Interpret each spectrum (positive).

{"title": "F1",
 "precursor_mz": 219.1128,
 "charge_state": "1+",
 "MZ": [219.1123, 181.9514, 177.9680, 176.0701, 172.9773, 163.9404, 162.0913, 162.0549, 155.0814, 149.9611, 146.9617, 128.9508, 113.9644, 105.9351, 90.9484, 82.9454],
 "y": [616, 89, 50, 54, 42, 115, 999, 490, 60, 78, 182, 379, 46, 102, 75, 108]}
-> Ion C12H15N2O2+, likely [M+H]+ of C12H14N2O2; structure open. RT = 0.8 min.
Candidates for C12H14N2O2 [M+H]+, with the chance of each: Primidone, CCC1(c2ccccc2)C(O)=NCN=C1O: 0.14; not listed: 0.86
Peak assignments: 155.0814 C7H11N2O2+ (loss of C5H4); 162.0549 C9H8NO2+ (loss of C3H7N); 162.0913 C10H12NO+ (loss of C2H3NO); 176.0701 C10H10NO2+ (loss of C2H5N); 219.1123 precursor

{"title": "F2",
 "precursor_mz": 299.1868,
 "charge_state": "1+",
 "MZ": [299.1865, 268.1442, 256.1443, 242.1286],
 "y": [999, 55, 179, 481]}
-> Ion C17H23N4O+, likely [M+H]+ of C17H22N4O; structure open. RT = 0.8 min.
Peak assignments: 242.1286 C14H16N3O+ (loss of C3H7N); 256.1443 C15H18N3O+ (loss of C2H5N); 268.1442 C16H18N3O+ (loss of CH5N); 299.1865 precursor

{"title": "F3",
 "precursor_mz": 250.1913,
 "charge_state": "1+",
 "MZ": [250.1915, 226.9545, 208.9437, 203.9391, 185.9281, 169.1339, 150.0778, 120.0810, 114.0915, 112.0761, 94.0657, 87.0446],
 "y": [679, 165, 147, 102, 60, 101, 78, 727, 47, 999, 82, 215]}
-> Composition C14H24N3O+; not identified further. RT = 0.8 min.
Peak assignments: 94.0657 C6H8N+; 112.0761 C6H10NO+; 114.0915 C6H12NO+; 120.0810 C8H10N+; 169.1339 C9H17N2O+ (loss of C5H7N); 250.1915 precursor

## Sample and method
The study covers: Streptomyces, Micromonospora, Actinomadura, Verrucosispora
Instrument: Q Exactive
Medium: medium A1
Time: 7 days
Material: bacterial culture crude extract
Method: Q Exactive, C18, positive mode
Strain: PTE-066
Extract: ethyl acetate
Title: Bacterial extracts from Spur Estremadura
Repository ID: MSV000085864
